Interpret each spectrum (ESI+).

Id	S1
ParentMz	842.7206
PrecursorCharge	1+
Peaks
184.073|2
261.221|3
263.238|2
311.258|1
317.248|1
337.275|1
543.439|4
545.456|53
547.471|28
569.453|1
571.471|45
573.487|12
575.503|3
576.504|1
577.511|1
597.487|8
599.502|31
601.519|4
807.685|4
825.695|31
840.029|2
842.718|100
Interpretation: triacylglycerol; TG 50:5; C53H92O6; [M+NH4]+. Observed at 9.7 min.
Annotated peaks: m/z 261.221 C18H29O+; m/z 543.439 C35H59O4+; m/z 545.456 C35H61O4+; m/z 547.471 C35H63O4+; m/z 571.471 C37H63O4+; m/z 573.487 C37H65O4+; m/z 575.503 C37H67O4+; m/z 597.487 C39H65O4+; m/z 599.502 C39H67O4+; m/z 601.519 C39H69O4+; m/z 807.685 C53H91O5+ (H2O + NH3 lost); m/z 825.695 C53H93O6+ (NH3 lost); m/z 842.718 C53H96NO6+ (precursor)

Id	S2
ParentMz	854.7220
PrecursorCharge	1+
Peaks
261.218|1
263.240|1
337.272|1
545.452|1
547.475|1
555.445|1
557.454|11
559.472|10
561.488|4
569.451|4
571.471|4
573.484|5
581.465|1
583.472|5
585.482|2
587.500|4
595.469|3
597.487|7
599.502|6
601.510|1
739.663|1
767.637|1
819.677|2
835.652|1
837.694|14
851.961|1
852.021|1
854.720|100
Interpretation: triacylglycerol; TG 51:6; C54H92O6; [M+NH4]+. Observed at 9.7 min.
Annotated peaks: m/z 547.475 C35H63O4+; m/z 555.445 C36H59O4+; m/z 559.472 C36H63O4+; m/z 561.488 C36H65O4+; m/z 571.471 C37H63O4+; m/z 583.472 C38H63O4+; m/z 597.487 C39H65O4+; m/z 599.502 C39H67O4+; m/z 837.694 C54H93O6+ (NH3 lost); m/z 854.720 C54H96NO6+ (precursor)

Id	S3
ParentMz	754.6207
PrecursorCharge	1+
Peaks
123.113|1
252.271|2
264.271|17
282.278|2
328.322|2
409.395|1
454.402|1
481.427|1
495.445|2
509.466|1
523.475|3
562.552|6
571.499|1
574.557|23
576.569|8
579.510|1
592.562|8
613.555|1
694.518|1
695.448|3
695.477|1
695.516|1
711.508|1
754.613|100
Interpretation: HexCer 18:1;O2/20:1, C44H83NO8, [M+H]+; hexosylceramide by its class-specific fragments. Double-bond positions are not determined. Observed at 9.7 min.
Annotated peaks: m/z 264.271 C18H34N+; m/z 328.322 C20H42NO2+; m/z 481.427 C30H57O4+; m/z 495.445 C31H59O4+; m/z 523.475 C33H63O4+; m/z 574.557 C38H72NO2+; m/z 592.562 C42H72O+•; m/z 754.613 C44H84NO8+ (precursor)

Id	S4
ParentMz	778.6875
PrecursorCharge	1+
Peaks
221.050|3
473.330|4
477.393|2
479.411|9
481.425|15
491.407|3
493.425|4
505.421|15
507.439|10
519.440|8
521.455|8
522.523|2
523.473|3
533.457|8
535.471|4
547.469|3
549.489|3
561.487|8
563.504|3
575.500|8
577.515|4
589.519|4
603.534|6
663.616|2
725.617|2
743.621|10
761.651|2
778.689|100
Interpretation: triacylglycerol; TG 45:2; C48H88O6; [M+NH4]+. Observed at 9.7 min.
Annotated peaks: m/z 477.393 C30H53O4+; m/z 479.411 C30H55O4+; m/z 481.425 C30H57O4+; m/z 493.425 C31H57O4+; m/z 519.440 C33H59O4+; m/z 521.455 C33H61O4+; m/z 522.523 C34H68NO2+; m/z 523.473 C33H63O4+; m/z 533.457 C34H61O4+; m/z 535.471 C34H63O4+; m/z 549.489 C35H65O4+; m/z 561.487 C36H65O4+; m/z 563.504 C36H67O4+; m/z 589.519 C38H69O4+; m/z 603.534 C39H71O4+; m/z 778.689 C48H92NO6+ (precursor)

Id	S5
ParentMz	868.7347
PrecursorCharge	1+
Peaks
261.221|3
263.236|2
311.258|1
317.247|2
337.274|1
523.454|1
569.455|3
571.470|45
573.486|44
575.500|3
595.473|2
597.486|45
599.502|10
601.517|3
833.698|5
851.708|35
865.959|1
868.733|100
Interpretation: Level 3: TG 52:6 | C55H94O6 | [M+NH4]+. Observed at 9.7 min.
Annotated peaks: m/z 261.221 C18H29O+; m/z 569.455 C37H61O4+; m/z 571.470 C37H63O4+; m/z 573.486 C37H65O4+; m/z 595.473 C39H63O4+; m/z 597.486 C39H65O4+; m/z 599.502 C39H67O4+; m/z 601.517 C39H69O4+; m/z 868.733 C55H98NO6+ (precursor)

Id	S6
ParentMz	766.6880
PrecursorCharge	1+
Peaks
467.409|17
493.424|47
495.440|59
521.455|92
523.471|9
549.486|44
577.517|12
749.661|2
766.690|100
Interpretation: Lipid: TG 44:1 (C47H88O6, [M+NH4]+). Observed at 9.7 min.
Annotated peaks: m/z 467.409 C29H55O4+; m/z 493.424 C31H57O4+; m/z 495.440 C31H59O4+; m/z 521.455 C33H61O4+; m/z 523.471 C33H63O4+; m/z 549.486 C35H65O4+; m/z 766.690 C47H92NO6+ (precursor)

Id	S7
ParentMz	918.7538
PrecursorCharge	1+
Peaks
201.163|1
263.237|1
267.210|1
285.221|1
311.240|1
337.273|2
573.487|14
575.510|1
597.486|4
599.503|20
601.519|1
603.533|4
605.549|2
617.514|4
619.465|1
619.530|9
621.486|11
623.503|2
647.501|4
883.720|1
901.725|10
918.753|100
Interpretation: triacylglycerol; TG 56:9; C59H96O6; [M+NH4]+. Observed at 9.8 min.
Annotated peaks: m/z 285.221 C20H29O+; m/z 337.273 C21H37O3+; m/z 573.487 C37H65O4+; m/z 597.486 C39H65O4+; m/z 599.503 C39H67O4+; m/z 601.519 C39H69O4+; m/z 603.533 C39H71O4+; m/z 605.549 C39H73O4+; m/z 617.514 C39H69O5+; m/z 619.530 C39H71O5+; m/z 623.503 C41H67O4+; m/z 901.725 C59H97O6+ (NH3 lost); m/z 918.753 C59H100NO6+ (precursor)

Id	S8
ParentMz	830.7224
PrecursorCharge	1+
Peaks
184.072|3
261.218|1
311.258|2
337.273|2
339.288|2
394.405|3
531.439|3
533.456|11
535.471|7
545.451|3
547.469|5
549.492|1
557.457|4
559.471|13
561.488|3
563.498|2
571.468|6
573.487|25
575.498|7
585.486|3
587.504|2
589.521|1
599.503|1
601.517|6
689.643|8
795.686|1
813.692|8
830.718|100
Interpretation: Lipid: TG 49:4 (C52H92O6, [M+NH4]+). Observed at 9.8 min.
Annotated peaks: m/z 311.258 C19H35O3+; m/z 337.273 C21H37O3+; m/z 339.288 C21H39O3+; m/z 394.405 C26H52NO+; m/z 531.439 C34H59O4+; m/z 533.456 C34H61O4+; m/z 535.471 C34H63O4+; m/z 549.492 C35H65O4+; m/z 557.457 C36H61O4+; m/z 559.471 C36H63O4+; m/z 561.488 C36H65O4+; m/z 573.487 C37H65O4+; m/z 585.486 C38H65O4+; m/z 587.504 C38H67O4+; m/z 589.521 C38H69O4+; m/z 601.517 C39H69O4+; m/z 689.643 C45H85O4+; m/z 830.718 C52H96NO6+ (precursor)

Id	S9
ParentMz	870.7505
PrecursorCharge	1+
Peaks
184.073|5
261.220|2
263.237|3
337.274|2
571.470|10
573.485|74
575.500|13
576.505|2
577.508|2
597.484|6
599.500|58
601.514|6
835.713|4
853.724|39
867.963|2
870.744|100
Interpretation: triacylglycerol; TG 52:5; C55H96O6; [M+NH4]+. Only the total of carbons and double bonds is known. Observed at 9.9 min.

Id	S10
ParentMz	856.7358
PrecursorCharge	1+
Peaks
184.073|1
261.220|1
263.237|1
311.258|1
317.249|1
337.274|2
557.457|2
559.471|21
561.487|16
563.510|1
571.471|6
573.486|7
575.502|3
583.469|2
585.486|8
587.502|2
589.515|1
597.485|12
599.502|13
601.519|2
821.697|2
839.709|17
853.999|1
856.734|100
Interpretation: Lipid: TG 51:5 (C54H94O6, [M+NH4]+). Observed at 9.9 min.
Annotated peaks: m/z 337.274 C21H37O3+; m/z 557.457 C36H61O4+; m/z 559.471 C36H63O4+; m/z 561.487 C36H65O4+; m/z 571.471 C37H63O4+; m/z 573.486 C37H65O4+; m/z 575.502 C37H67O4+; m/z 587.502 C38H67O4+; m/z 599.502 C39H67O4+; m/z 601.519 C39H69O4+; m/z 856.734 C54H98NO6+ (precursor)

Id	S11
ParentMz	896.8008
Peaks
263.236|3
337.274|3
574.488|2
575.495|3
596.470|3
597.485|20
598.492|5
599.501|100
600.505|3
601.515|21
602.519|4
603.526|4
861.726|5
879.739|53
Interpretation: Not annotated. Observed at 9.9 min.

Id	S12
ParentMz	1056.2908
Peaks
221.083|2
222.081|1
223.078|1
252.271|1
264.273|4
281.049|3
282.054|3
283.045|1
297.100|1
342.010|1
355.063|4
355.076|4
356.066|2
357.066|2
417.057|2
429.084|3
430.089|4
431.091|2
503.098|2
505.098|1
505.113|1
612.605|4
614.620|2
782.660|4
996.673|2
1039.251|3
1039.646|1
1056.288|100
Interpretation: No annotation. Observed at 9.9 min.

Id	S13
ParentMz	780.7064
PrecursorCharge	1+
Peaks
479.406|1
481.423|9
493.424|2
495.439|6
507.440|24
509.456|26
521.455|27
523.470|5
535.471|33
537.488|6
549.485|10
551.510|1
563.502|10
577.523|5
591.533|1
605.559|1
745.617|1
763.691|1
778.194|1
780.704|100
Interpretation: Level 3: TG 45:1 | C48H90O6 | [M+NH4]+. Observed at 9.9 min.
Annotated peaks: m/z 493.424 C31H57O4+; m/z 495.439 C31H59O4+; m/z 507.440 C32H59O4+; m/z 509.456 C32H61O4+; m/z 521.455 C33H61O4+; m/z 523.470 C33H63O4+; m/z 535.471 C34H63O4+; m/z 537.488 C34H65O4+; m/z 563.502 C36H67O4+; m/z 577.523 C37H69O4+; m/z 591.533 C38H71O4+; m/z 780.704 C48H94NO6+ (precursor)

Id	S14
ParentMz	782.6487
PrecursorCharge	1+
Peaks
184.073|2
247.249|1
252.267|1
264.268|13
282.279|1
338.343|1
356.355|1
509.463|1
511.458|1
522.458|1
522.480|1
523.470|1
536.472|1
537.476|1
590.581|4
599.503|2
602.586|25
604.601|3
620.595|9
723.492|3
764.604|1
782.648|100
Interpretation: Fragments are those of a hexosylceramide. Mass fits HexCer 18:1;O2/22:1, C46H87NO8, as [M+H]+. Observed at 10.0 min.
Annotated peaks: m/z 264.268 C18H34N+; m/z 282.279 C18H36NO+; m/z 590.581 C43H74+•; m/z 602.586 C40H76NO2+; m/z 604.601 C40H78NO2+; m/z 782.648 C46H88NO8+ (precursor)

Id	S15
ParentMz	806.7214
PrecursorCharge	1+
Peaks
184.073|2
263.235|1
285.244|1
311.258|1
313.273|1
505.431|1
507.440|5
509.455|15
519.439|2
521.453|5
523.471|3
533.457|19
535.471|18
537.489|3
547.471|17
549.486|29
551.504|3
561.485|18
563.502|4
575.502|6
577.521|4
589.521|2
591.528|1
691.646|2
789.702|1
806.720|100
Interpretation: Level 3: TG 47:2 | C50H92O6 | [M+NH4]+. Observed at 10.0 min.
Annotated peaks: m/z 313.273 C19H37O3+; m/z 507.440 C32H59O4+; m/z 509.455 C32H61O4+; m/z 519.439 C33H59O4+; m/z 523.471 C33H63O4+; m/z 533.457 C34H61O4+; m/z 535.471 C34H63O4+; m/z 537.489 C34H65O4+; m/z 547.471 C35H63O4+; m/z 549.486 C35H65O4+; m/z 551.504 C35H67O4+; m/z 563.502 C36H67O4+; m/z 575.502 C37H67O4+; m/z 577.521 C37H69O4+; m/z 589.521 C38H69O4+; m/z 806.720 C50H96NO6+ (precursor)

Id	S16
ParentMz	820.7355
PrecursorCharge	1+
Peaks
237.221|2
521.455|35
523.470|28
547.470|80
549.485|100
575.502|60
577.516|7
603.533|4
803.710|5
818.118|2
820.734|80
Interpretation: [M+NH4]+ of TG 48:2, C51H94O6 (rule-based lipid annotation). Observed at 10.0 min.
Annotated peaks: m/z 521.455 C33H61O4+; m/z 523.470 C33H63O4+; m/z 575.502 C37H67O4+; m/z 803.710 C51H95O6+ (NH3 lost); m/z 820.734 C51H98NO6+ (precursor)

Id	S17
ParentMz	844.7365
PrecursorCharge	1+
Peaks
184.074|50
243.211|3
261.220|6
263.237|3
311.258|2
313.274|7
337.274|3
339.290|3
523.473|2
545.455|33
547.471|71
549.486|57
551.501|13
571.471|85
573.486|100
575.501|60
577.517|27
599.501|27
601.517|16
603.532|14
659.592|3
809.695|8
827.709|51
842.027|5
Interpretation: triacylglycerol; TG 50:4; C53H94O6; [M+NH4]+. Observed at 10.0 min.
Annotated peaks: m/z 313.274 C19H37O3+; m/z 545.455 C35H61O4+; m/z 547.471 C35H63O4+; m/z 549.486 C35H65O4+; m/z 571.471 C37H63O4+; m/z 573.486 C37H65O4+

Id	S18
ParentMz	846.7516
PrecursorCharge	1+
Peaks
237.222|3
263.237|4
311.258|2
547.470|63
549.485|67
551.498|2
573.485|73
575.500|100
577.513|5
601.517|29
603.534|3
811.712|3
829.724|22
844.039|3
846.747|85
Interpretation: Lipid: TG 50:3 (C53H96O6, [M+NH4]+). Observed at 10.0 min.

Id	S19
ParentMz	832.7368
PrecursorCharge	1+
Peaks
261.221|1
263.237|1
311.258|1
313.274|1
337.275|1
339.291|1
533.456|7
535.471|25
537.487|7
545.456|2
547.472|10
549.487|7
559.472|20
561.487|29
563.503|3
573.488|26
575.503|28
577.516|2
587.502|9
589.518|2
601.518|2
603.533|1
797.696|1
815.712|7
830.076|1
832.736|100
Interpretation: triacylglycerol; TG 49:3; C52H94O6; [M+NH4]+. Observed at 10.0 min.
Annotated peaks: m/z 263.237 C18H31O+; m/z 533.456 C34H61O4+; m/z 535.471 C34H63O4+; m/z 537.487 C34H65O4+; m/z 545.456 C35H61O4+; m/z 547.472 C35H63O4+; m/z 549.487 C35H65O4+; m/z 559.472 C36H63O4+; m/z 561.487 C36H65O4+; m/z 563.503 C36H67O4+; m/z 573.488 C37H65O4+; m/z 575.503 C37H67O4+; m/z 587.502 C38H67O4+; m/z 589.518 C38H69O4+; m/z 601.518 C39H69O4+; m/z 603.533 C39H71O4+; m/z 815.712 C52H95O6+ (NH3 lost); m/z 832.736 C52H98NO6+ (precursor)

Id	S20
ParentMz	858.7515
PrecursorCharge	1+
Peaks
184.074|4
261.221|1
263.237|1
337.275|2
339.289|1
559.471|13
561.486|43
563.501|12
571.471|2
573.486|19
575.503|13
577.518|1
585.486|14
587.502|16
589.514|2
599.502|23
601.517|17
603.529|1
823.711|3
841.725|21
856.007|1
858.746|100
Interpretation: [M+NH4]+ of TG 51:4, C54H96O6 (rule-based lipid annotation). Observed at 10.1 min.
Annotated peaks: m/z 559.471 C36H63O4+; m/z 561.486 C36H65O4+; m/z 571.471 C37H63O4+; m/z 573.486 C37H65O4+; m/z 575.503 C37H67O4+; m/z 587.502 C38H67O4+; m/z 599.502 C39H67O4+; m/z 601.517 C39H69O4+; m/z 841.725 C54H97O6+ (NH3 lost)

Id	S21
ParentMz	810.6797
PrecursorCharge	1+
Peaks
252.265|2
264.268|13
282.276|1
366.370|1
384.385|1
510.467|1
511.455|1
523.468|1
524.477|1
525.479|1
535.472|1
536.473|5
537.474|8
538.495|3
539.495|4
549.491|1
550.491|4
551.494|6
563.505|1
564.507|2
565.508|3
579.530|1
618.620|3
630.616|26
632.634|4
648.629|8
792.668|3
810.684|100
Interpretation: Level 3: HexCer 18:1;O2/24:1 | C48H91NO8 | [M+H]+. Observed at 10.2 min.
Annotated peaks: m/z 264.268 C18H34N+; m/z 384.385 C24H50NO2+; m/z 535.472 C34H63O4+; m/z 549.491 C35H65O4+; m/z 618.620 C41H80NO2+; m/z 632.634 C42H82NO2+; m/z 648.629 C42H82NO3+; m/z 810.684 C48H92NO8+ (precursor)

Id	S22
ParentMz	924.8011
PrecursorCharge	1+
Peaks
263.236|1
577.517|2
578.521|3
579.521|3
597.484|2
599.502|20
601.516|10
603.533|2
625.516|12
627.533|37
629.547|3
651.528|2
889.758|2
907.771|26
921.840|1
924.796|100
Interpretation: [M+NH4]+ of TG 56:6, C59H102O6 (rule-based lipid annotation). Observed at 10.2 min.
Annotated peaks: m/z 599.502 C39H67O4+; m/z 603.533 C39H71O4+; m/z 627.533 C41H71O4+; m/z 924.796 C59H106NO6+ (precursor)

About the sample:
Species: Mus musculus
Material: sciatic nerve
Genotype: db/m
Health: control
Enos background: +/+
Title: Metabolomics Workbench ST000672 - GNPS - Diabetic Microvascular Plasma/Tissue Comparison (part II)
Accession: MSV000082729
